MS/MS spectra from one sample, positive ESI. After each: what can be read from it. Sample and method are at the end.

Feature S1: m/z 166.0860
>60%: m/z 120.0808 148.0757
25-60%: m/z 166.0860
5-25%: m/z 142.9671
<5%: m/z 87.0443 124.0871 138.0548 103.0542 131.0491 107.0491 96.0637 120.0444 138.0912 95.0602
Composition C9H12NO2+; not identified further. Possibly formed in the source. Retention 38 s.
Assigned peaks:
  87.0443 = C4H7O2+ (loss of C5H5N)
  120.0808 = C8H10N+ (loss of CH2O2)
  148.0757 = C9H10NO+ (loss of H2O)
  166.0860 = C9H12NO2+ precursor

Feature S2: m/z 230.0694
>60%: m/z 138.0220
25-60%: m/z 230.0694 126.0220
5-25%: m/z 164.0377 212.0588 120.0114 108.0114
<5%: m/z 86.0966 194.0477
Neutral formula C6H15NO6S ([M+H]+); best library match TES, SMILES N(CCS(=O)(=O)O)C(CO)(CO)CO. Regioisomers cannot be ruled out by MS2. Retention 39 s.
Assigned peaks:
  108.0114 = C2H6NO2S+
  120.0114 = C3H6NO2S+
  126.0220 = C2H8NO3S+
  138.0220 = C3H8NO3S+ (loss of C3H8O3)
  164.0377 = C5H10NO3S+ (loss of CH6O3)
  194.0477 = C6H12NO4S+ (loss of 2 H2O)
  212.0588 = C6H14NO5S+ (loss of H2O)
  230.0694 = C6H16NO6S+ precursor

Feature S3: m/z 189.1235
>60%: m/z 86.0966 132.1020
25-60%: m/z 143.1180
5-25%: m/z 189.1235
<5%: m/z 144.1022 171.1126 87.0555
Likely formula C8H16N2O3 ([M+H]+, ion C8H17N2O3+). Retention 39 s.
Assigned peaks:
  86.0966 = C5H12N+
  132.1020 = C6H14NO2+ (loss of C2H3NO)
  143.1180 = C7H15N2O+ (loss of CH2O2)
  189.1235 = C8H17N2O3+ precursor
Possible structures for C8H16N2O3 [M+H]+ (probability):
  Gly-Ile, CCC(C)C(NC(=O)CN)C(=O)O (16%)
  Gly-Leu, CC(C)CC(NC(=O)CN)C(=O)O (12%)
  none of these (72%)

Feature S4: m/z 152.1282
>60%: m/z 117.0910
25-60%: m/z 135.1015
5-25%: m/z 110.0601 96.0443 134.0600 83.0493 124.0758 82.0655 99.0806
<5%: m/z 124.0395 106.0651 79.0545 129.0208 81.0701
Likely formula C6H14O3 ([M+NH4]+, ion C6H18NO3+). Retention 40 s.
Assigned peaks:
  83.0493 = C5H7O+ (loss of CH11NO2)
  99.0806 = C6H11O+ (loss of 2 H2O + NH3)
  117.0910 = C6H13O2+ (loss of H2O + NH3)
  135.1015 = C6H15O3+ (loss of NH3)
Possible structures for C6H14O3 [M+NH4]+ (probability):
  Trimethylolpropane, CCC(CO)(CO)CO (25%)
  1,1'-oxydi-2-propanol, CC(O)COCC(C)O (13%)
  3-(3-hydroxypropoxy)propan-1-ol, OCCCOCCCO (3%)
  none of these (59%)

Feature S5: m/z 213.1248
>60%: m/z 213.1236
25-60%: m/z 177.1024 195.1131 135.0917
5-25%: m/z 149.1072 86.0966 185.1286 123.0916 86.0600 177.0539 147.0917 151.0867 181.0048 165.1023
Likely formula C10H16N2O3 ([M+H]+, ion C10H17N2O3+). Likely class: Diazines. Retention 42 s.
Assigned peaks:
  86.0600 = C4H8NO+
  86.0966 = C5H12N+
  123.0916 = C7H11N2+ (loss of C3H6O3)
  135.0917 = C8H11N2+ (loss of C2H6O3)
  147.0917 = C9H11N2+ (loss of CH6O3)
  149.1072 = C9H13N2+ (loss of CH2O2 + H2O)
  151.0867 = C8H11N2O+ (loss of C2H6O2)
  165.1023 = C9H13N2O+ (loss of CH4O2)
  177.1024 = C10H13N2O+ (loss of 2 H2O)
  185.1286 = C9H17N2O2+ (loss of CO)
  195.1131 = C10H15N2O2+ (loss of H2O)
  213.1236 = C10H17N2O3+ precursor
Possible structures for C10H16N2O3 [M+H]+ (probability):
  Cc1cnc(C)c(CC(O)C(O)CO)n1 (in silico) (8%)
  4-(5,6-dimethylpyrazin-2-yl)butane-1,2,3-triol, Cc1ncc(CC(O)C(O)CO)nc1C (7%)
  Cc1cnc(CC(O)C(O)CO)c(C)n1 (in silico) (4%)
  none of these (81%)

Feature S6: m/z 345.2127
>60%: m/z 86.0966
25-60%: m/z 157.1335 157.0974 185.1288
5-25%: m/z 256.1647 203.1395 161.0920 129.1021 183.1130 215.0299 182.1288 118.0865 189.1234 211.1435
Likely formula C15H28N4O5 ([M+H]+, ion C15H29N4O5+). Retention 46 s.
Assigned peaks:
  86.0966 = C5H12N+
  118.0865 = C5H12NO2+
  129.1021 = C6H13N2O+
  157.0974 = C7H13N2O2+
  157.1335 = C8H17N2O+
  161.0920 = C6H13N2O3+
  182.1288 = C9H16N3O+
  183.1130 = C9H15N2O2+
  185.1288 = C9H17N2O2+
  189.1234 = C8H17N2O3+
  203.1395 = C9H19N2O3+
  211.1435 = C11H19N2O2+
  256.1647 = C12H22N3O3+ (loss of C3H7NO2)
Possible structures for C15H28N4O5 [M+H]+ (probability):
  CC(C)CC(N)C(=O)NC(C)C(=O)NC(C)C(=O)NC(C)C(=O)O (9%)
  CCC(C)C(NC(=O)C(C)N)C(=O)NC(C)C(=O)NC(C)C(=O)O (in silico) (6%)
  CC(C)CC(NC(=O)C(C)N)C(=O)NC(C)C(=O)NC(C)C(=O)O (in silico) (6%)
  none of these (79%)

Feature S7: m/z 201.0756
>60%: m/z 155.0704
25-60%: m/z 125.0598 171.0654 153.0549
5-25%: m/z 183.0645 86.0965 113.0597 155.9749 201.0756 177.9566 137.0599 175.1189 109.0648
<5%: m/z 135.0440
Formula C9H12O5 ([M+H]+), rings plus double bonds: 4. No structure assigned. Retention 47 s.
Assigned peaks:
  109.0648 = C7H9O+ (loss of C2H4O4)
  113.0597 = C6H9O2+ (loss of C3H4O3)
  125.0598 = C7H9O2+ (loss of C2H4O3)
  135.0440 = C8H7O2+ (loss of CH6O3)
  137.0599 = C8H9O2+ (loss of CH2O2 + H2O)
  153.0549 = C8H9O3+ (loss of CH4O2)
  155.0704 = C8H11O3+ (loss of CH2O2)
  171.0654 = C8H11O4+ (loss of CH2O)
  183.0645 = C9H11O4+ (loss of H2O)
  201.0756 = C9H13O5+ precursor

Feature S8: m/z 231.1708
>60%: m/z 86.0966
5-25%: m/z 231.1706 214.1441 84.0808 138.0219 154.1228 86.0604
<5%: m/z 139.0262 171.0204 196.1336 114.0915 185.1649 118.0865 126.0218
Composition C11H23N2O3+; not identified further. Retention 49 s.
Assigned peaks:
  84.0808 = C5H10N+
  86.0604 = C4H8NO+
  86.0966 = C5H12N+
  154.1228 = C9H16NO+ (loss of C2H7NO2)
  214.1441 = C11H20NO3+ (loss of NH3)
  231.1706 = C11H23N2O3+ precursor

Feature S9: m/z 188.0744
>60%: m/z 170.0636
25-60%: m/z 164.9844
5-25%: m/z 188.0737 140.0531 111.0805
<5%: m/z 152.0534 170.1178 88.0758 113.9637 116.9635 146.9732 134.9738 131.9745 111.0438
Likely formula C8H13NO2S ([M+H]+, ion C8H14NO2S+). Retention 50 s.
Assigned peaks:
  111.0805 = C7H11O+ (loss of CH3NOS)
  140.0531 = C7H10NS+ (loss of CH4O2)
  152.0534 = C8H10NS+ (loss of 2 H2O)
  170.0636 = C8H12NOS+ (loss of H2O)
  188.0737 = C8H14NO2S+ precursor

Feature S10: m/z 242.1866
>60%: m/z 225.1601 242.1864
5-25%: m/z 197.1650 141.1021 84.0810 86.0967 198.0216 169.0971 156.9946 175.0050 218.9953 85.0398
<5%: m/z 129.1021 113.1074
Likely formula C12H23N3O2 ([M+H]+, ion C12H24N3O2+). Retention 52 s.
Assigned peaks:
  84.0810 = C5H10N+
  85.0398 = C3H5N2O+
  86.0967 = C5H12N+
  113.1074 = C6H13N2+
  129.1021 = C6H13N2O+
  141.1021 = C7H13N2O+
  169.0971 = C8H13N2O2+ (loss of C4H11N)
  197.1650 = C11H21N2O+ (loss of CH3NO)
  225.1601 = C12H21N2O2+ (loss of NH3)
  242.1864 = C12H24N3O2+ precursor
Possible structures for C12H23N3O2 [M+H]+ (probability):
  3-(4-aminobutyl)-6-(2-methylpropyl)piperazine-2,5-dione, CC(C)CC1NC(=O)C(CCCCN)NC1=O (40%)
  3-(4-aminobutyl)-6-[(2S)-butan-2-yl]piperazine-2,5-dione, CCC(C)C1NC(=O)C(CCCCN)NC1=O (in silico) (10%)
  none of these (50%)

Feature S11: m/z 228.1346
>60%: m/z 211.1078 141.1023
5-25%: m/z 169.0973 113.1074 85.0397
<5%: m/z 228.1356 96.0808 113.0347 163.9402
Likely formula C10H17N3O3 ([M+H]+, ion C10H18N3O3+). Retention 52 s.
Assigned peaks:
  85.0397 = C3H5N2O+
  113.1074 = C6H13N2+
  141.1023 = C7H13N2O+ (loss of C3H5NO2)
  169.0973 = C8H13N2O2+ (loss of C2H5NO)
  211.1078 = C10H15N2O3+ (loss of NH3)
  228.1356 = C10H18N3O3+ precursor
Possible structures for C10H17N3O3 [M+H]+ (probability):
  Cordycedipeptide A, CCC(C)C1NC(=O)C(CC(N)=O)NC1=O (39%)
  CC(C)CC1NC(=O)C(CC(N)=O)NC1=O (20%)
  none of these (41%)

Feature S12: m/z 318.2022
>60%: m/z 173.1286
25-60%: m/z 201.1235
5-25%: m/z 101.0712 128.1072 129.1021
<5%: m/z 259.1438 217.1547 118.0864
Likely formula C14H27N3O5 ([M+H]+, ion C14H28N3O5+). Retention 53 s.
Assigned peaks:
  101.0712 = C4H9N2O+
  128.1072 = C7H14NO+
  129.1021 = C6H13N2O+
  173.1286 = C8H17N2O2+
  201.1235 = C9H17N2O3+

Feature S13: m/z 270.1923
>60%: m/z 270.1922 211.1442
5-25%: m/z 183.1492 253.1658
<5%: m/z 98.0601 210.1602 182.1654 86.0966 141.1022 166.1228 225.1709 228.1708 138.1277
Composition C12H24N5O2+; not identified further. Retention 53 s.
Assigned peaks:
  98.0601 = C5H8NO+
  183.1492 = C10H19N2O+ (loss of C2H5N3O)
  211.1442 = C11H19N2O2+ (loss of CH5N3)
  253.1658 = C12H21N4O2+ (loss of NH3)
  270.1922 = C12H24N5O2+ precursor

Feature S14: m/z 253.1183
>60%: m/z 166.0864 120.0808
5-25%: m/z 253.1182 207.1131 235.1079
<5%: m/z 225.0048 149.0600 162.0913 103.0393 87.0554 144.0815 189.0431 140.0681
Tentative: Ser-phe (C12H16N2O4, [M+H]+), NC(CO)C(=O)NC(Cc1ccccc1)C(=O)O, or a close isomer. Retention 54 s.
Assigned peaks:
  87.0554 = C3H7N2O+
  120.0808 = C8H10N+
  144.0815 = C10H10N+
  149.0600 = C9H9O2+
  162.0913 = C10H12NO+ (loss of C2H5NO3)
  166.0864 = C9H12NO2+ (loss of C3H5NO2)
  207.1131 = C11H15N2O2+ (loss of CH2O2)
  235.1079 = C12H15N2O3+ (loss of H2O)
  253.1182 = C12H17N2O4+ precursor

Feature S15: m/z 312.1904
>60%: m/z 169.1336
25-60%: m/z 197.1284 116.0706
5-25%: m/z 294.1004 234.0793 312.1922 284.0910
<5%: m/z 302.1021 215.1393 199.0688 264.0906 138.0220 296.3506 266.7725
Likely formula C15H25N3O4 ([M+H]+, ion C15H26N3O4+). Retention 54 s.
Assigned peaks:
  116.0706 = C5H10NO2+
  169.1336 = C9H17N2O+
  197.1284 = C10H17N2O2+
  312.1922 = C15H26N3O4+ precursor
Possible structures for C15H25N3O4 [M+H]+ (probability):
  Pro-Val-Pro, CC(C)C(NC(=O)C1CCCN1)C(=O)N1CCCC1C(=O)O (48%)
  Val-pro-pro, CC(C)C(N)C(=O)N1CCCC1C(=O)N1CCCC1C(=O)O (11%)
  none of these (41%)

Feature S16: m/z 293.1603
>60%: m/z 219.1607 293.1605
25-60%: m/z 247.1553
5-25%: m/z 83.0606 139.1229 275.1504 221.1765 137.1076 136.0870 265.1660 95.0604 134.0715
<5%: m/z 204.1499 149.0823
Composition C14H21N4O3+; not identified further. Retention 57 s.
Assigned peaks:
  83.0606 = C4H7N2+
  95.0604 = C5H7N2+
  134.0715 = C7H8N3+
  136.0870 = C7H10N3+
  137.1076 = C8H13N2+
  139.1229 = C8H15N2+
  219.1607 = C12H19N4+ (loss of C2H2O3)
  221.1765 = C12H21N4+ (loss of C2O3)
  247.1553 = C13H19N4O+ (loss of CH2O2)
  265.1660 = C13H21N4O2+ (loss of CO)
  275.1504 = C14H19N4O2+ (loss of H2O)
  293.1605 = C14H21N4O3+ precursor
Possible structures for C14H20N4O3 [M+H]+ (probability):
  CC(C)CC1NC=CN(C(Cc2cnc[nH]2)C(=O)O)C1=O (in silico) (10%)
  none of these (90%)

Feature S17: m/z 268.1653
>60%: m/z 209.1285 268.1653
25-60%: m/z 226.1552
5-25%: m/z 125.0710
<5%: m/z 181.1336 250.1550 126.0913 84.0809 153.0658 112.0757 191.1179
Composition C13H22N3O3+; not identified further. Retention 58 s.
Assigned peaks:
  125.0710 = C6H9N2O+
  181.1336 = C10H17N2O+ (loss of C3H5NO2)
  209.1285 = C11H17N2O2+ (loss of C2H5NO)
  226.1552 = C11H20N3O2+ (loss of C2H2O)
  268.1653 = C13H22N3O3+ precursor

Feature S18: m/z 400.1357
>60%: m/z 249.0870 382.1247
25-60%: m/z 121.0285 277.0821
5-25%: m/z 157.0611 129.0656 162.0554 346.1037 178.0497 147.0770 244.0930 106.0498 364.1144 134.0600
Best ion formula, uncertain: C16H22N3O9+. Retention 59 s.
Assigned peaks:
  106.0498 = C3H8NO3+
  121.0285 = C7H5O2+
  129.0656 = C5H9N2O2+
  134.0600 = C8H8NO+
  147.0770 = C5H11N2O3+
  157.0611 = C6H9N2O3+
  162.0554 = C9H8NO2+
  178.0497 = C9H8NO3+
  244.0930 = C9H14N3O5+
  249.0870 = C12H13N2O4+
  277.0821 = C13H13N2O5+
  346.1037 = C16H16N3O6+ (loss of 3 H2O)
  364.1144 = C16H18N3O7+ (loss of 2 H2O)
  382.1247 = C16H20N3O8+ (loss of H2O)

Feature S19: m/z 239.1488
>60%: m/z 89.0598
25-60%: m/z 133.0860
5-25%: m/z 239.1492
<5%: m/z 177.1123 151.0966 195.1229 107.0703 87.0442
Composition C10H23O6+; not identified further. Possibly formed in the source. Retention 62 s.
Assigned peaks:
  89.0598 = C4H9O2+
  133.0860 = C6H13O3+
  177.1123 = C8H17O4+ (loss of C2H6O2)
  239.1492 = C10H23O6+ precursor

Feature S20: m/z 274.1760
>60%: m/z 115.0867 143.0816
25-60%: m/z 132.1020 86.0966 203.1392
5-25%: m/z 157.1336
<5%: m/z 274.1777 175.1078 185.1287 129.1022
Likely formula C12H23N3O4 ([M+H]+, ion C12H24N3O4+). Retention 62 s.
Assigned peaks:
  86.0966 = C5H12N+
  115.0867 = C5H11N2O+
  132.1020 = C6H14NO2+
  143.0816 = C6H11N2O2+
  157.1336 = C8H17N2O+
  203.1392 = C9H19N2O3+ (loss of C3H5NO)
  274.1777 = C12H24N3O4+ precursor
Possible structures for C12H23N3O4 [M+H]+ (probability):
  Ala-Ala-Leu, CC(C)CC(NC(=O)C(C)NC(=O)C(C)N)C(=O)O (19%)
  Ala-Ala-Ile, CCC(C)C(NC(=O)C(C)NC(=O)C(C)N)C(=O)O (14%)
  none of these (67%)

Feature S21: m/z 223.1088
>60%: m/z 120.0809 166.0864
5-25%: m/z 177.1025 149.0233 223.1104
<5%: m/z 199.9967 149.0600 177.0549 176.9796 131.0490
Level 2: Glycyl-L-phenylalanine | C11H14N2O3 | [M+H]+ | NCC(=O)NC(Cc1ccccc1)C(=O)O A positional isomer or stereoisomer could give the same spectrum. Retention 63 s.
Assigned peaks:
  120.0809 = C8H10N+ phenylalanine immonium
  131.0490 = C9H7O+ (loss of C2H8N2O2)
  149.0600 = C9H9O2+ from *C(Cc1ccccc1)C(=O)O
  166.0864 = C9H12NO2+ from *NC(Cc1ccccc1)C(=O)O
  177.1025 = C10H13N2O+ (loss of CH2O2)
  223.1104 = C11H15N2O3+ precursor

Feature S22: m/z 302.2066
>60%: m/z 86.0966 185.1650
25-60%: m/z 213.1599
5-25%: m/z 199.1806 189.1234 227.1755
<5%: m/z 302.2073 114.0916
Likely formula C14H27N3O4 ([M+H]+, ion C14H28N3O4+). Likely class: Polypeptides. Retention 63 s.
Assigned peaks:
  86.0966 = C5H12N+
  185.1650 = C10H21N2O+
  189.1234 = C8H17N2O3+
  199.1806 = C11H23N2O+
  213.1599 = C11H21N2O2+ (loss of C3H7NO2)
  227.1755 = C12H23N2O2+ (loss of C2H5NO2)
  302.2073 = C14H28N3O4+ precursor

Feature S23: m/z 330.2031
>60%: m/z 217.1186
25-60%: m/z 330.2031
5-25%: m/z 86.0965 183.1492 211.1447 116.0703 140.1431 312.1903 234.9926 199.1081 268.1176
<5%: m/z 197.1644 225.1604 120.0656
Likely formula C15H27N3O5 ([M+H]+, ion C15H28N3O5+). Retention 64 s.
Assigned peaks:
  86.0965 = C5H12N+
  116.0703 = C5H10NO2+
  140.1431 = C9H18N+
  183.1492 = C10H19N2O+
  199.1081 = C9H15N2O3+
  211.1447 = C11H19N2O2+
  217.1186 = C9H17N2O4+
  330.2031 = C15H28N3O5+ precursor
Possible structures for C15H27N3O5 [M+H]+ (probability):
  Ile-Pro-Thr, CCC(C)C(N)C(=O)N1CCCC1C(=O)NC(C(=O)O)C(C)O (30%)
  Leu-Pro-Thr, CC(C)CC(N)C(=O)N1CCCC1C(=O)NC(C(=O)O)C(C)O (17%)
  none of these (53%)

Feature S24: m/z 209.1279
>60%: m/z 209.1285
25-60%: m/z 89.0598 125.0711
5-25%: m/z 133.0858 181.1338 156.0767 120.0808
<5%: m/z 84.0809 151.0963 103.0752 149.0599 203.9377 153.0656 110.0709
Composition C11H17N2O2+; not identified further. Retention 66 s.
Assigned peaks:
  84.0809 = C5H10N+
  103.0752 = C5H11O2+
  120.0808 = C8H10N+ (loss of C3H7NO2)
  125.0711 = C6H9N2O+ (loss of C5H8O)
  149.0599 = C9H9O2+ (loss of C2H8N2)
  153.0656 = C7H9N2O2+ (loss of C4H8)
  181.1338 = C10H17N2O+ (loss of CO)
  209.1285 = C11H17N2O2+ precursor

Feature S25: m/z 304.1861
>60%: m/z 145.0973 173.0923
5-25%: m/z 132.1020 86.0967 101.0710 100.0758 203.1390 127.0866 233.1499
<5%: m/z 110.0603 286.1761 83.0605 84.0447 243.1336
Likely formula C13H25N3O5 ([M+H]+, ion C13H26N3O5+). Retention 67 s.
Assigned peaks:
  86.0967 = C5H12N+
  100.0758 = C5H10NO+
  101.0710 = C4H9N2O+
  110.0603 = C6H8NO+
  127.0866 = C6H11N2O+
  132.1020 = C6H14NO2+
  145.0973 = C6H13N2O2+
  173.0923 = C7H13N2O3+
  203.1390 = C9H19N2O3+
  233.1499 = C10H21N2O4+ (loss of C3H5NO)
Possible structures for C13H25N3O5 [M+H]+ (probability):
  Ala-Thr-Leu, CC(C)CC(NC(=O)C(NC(=O)C(C)N)C(C)O)C(=O)O (11%)
  Thr-Ala-Leu, CC(C)CC(NC(=O)C(C)NC(=O)C(N)C(C)O)C(=O)O (6%)
  Ala-Thr-Ile, CCC(C)C(NC(=O)C(NC(=O)C(C)N)C(C)O)C(=O)O (4%)
  none of these (79%)

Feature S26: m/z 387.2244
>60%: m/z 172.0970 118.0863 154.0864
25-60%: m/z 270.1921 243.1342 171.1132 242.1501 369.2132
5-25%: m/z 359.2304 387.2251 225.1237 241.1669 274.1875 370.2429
Likely formula C17H30N4O6 ([M+H]+, ion C17H31N4O6+). Retention 68 s.
Assigned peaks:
  118.0863 = C5H12NO2+
  154.0864 = C8H12NO2+
  171.1132 = C8H15N2O2+
  172.0970 = C8H14NO3+
  225.1237 = C11H17N2O3+
  241.1669 = C11H21N4O2+
  242.1501 = C11H20N3O3+
  243.1342 = C11H19N2O4+
  359.2304 = C16H31N4O5+ (loss of CO)
  369.2132 = C17H29N4O5+ (loss of H2O)
  387.2251 = C17H31N4O6+ precursor

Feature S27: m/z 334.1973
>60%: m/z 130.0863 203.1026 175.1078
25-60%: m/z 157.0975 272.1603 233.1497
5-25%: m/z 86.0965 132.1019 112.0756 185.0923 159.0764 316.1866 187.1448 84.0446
Likely formula C14H27N3O6 ([M+H]+, ion C14H28N3O6+). Retention 70 s.
Assigned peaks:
  84.0446 = C4H6NO+
  86.0965 = C5H12N+
  112.0756 = C6H10NO+
  130.0863 = C6H12NO2+
  132.1019 = C6H14NO2+
  157.0975 = C7H13N2O2+
  159.0764 = C6H11N2O3+
  175.1078 = C7H15N2O3+
  185.0923 = C8H13N2O3+
  187.1448 = C9H19N2O2+
  203.1026 = C8H15N2O4+
  233.1497 = C10H21N2O4+
  272.1603 = C12H22N3O4+ (loss of C2H6O2)
  316.1866 = C14H26N3O5+ (loss of H2O)

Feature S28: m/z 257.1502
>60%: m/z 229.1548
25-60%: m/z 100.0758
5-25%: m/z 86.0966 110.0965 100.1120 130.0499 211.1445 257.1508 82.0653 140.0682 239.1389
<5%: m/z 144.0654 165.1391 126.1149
Composition C12H21N2O4+; not identified further. Retention 70 s.
Assigned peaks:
  82.0653 = C5H8N+
  86.0966 = C5H12N+
  100.0758 = C5H10NO+
  100.1120 = C6H14N+
  110.0965 = C7H12N+
  130.0499 = C5H8NO3+
  211.1445 = C11H19N2O2+ (loss of CH2O2)
  229.1548 = C11H21N2O3+ (loss of CO)
  239.1389 = C12H19N2O3+ (loss of H2O)
  257.1508 = C12H21N2O4+ precursor

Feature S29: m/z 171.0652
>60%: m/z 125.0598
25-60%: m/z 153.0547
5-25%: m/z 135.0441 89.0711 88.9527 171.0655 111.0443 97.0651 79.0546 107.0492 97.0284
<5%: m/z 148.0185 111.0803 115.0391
Likely formula C8H10O4 ([M+H]+, ion C8H11O4+). Retention 75 s.
Assigned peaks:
  79.0546 = C6H7+ (loss of C2H4O4)
  97.0284 = C5H5O2+ (loss of C3H6O2)
  97.0651 = C6H9O+ (loss of C2H2O3)
  107.0492 = C7H7O+ (loss of CH2O2 + H2O)
  111.0443 = C6H7O2+ (loss of C2H4O2)
  115.0391 = C5H7O3+ (loss of C3H4O)
  125.0598 = C7H9O2+ (loss of CH2O2)
  135.0441 = C8H7O2+ (loss of 2 H2O)
  153.0547 = C8H9O3+ (loss of H2O)
  171.0655 = C8H11O4+ precursor

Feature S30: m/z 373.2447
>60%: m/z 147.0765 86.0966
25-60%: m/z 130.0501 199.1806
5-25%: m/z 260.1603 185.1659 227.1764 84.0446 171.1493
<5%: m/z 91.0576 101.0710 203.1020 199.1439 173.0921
Likely formula C17H32N4O5 ([M+H]+, ion C17H33N4O5+). Retention 76 s.
Assigned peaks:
  84.0446 = C4H6NO+
  86.0966 = C5H12N+
  101.0710 = C4H9N2O+
  130.0501 = C5H8NO3+
  147.0765 = C5H11N2O3+
  171.1493 = C9H19N2O+
  185.1659 = C10H21N2O+
  199.1806 = C11H23N2O+
  227.1764 = C12H23N2O2+
  260.1603 = C11H22N3O4+

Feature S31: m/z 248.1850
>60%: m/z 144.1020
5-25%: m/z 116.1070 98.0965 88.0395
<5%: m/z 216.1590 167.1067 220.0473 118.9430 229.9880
Likely formula C12H25NO4 ([M+H]+, ion C12H26NO4+). Retention 81 s.
Assigned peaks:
  88.0395 = C3H6NO2+
  98.0965 = C6H12N+
  116.1070 = C6H14NO+
  144.1020 = C7H14NO2+
  216.1590 = C11H22NO3+ (loss of CH4O)

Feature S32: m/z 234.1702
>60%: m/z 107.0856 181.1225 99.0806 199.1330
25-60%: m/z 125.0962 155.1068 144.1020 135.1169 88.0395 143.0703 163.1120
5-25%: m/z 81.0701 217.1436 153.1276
Composition C11H24NO4+; not identified further. Retention 81 s.
Assigned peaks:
  81.0701 = C6H9+
  99.0806 = C6H11O+
  107.0856 = C8H11+
  125.0962 = C8H13O+
  135.1169 = C10H15+ (loss of CH9NO4)
  153.1276 = C10H17O+ (loss of CH7NO3)
  155.1068 = C9H15O2+ (loss of C2H9NO2)
  163.1120 = C11H15O+ (loss of H9NO3)
  181.1225 = C11H17O2+ (loss of 2 H2O + NH3)
  199.1330 = C11H19O3+ (loss of H2O + NH3)
  217.1436 = C11H21O4+ (loss of NH3)

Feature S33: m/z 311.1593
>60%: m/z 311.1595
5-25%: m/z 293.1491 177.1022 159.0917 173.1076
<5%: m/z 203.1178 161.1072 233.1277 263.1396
Best formula C15H22N2O5 as [M+H]+; not identified further. Retention 83 s.
Assigned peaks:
  159.0917 = C10H11N2+
  161.1072 = C10H13N2+
  173.1076 = C11H13N2+
  177.1022 = C10H13N2O+
  203.1178 = C12H15N2O+
  293.1491 = C15H21N2O4+ (loss of H2O)
  311.1595 = C15H23N2O5+ precursor

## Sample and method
Source: Amycolatopsis
Mass spectrometer: Q-Exactive
Study design: Non-targeted MS/MS profiling of extracts from Amycolatopsis cell cultures, with blank runs included.
Preparation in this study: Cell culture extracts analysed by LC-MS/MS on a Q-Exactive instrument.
Material: cell culture extract
Method: Q-Exactive LC-MS/MS
Data set: Amycolatopsis Extracts
Keywords: Amycolatopsis, LC-MS/MS, extracts
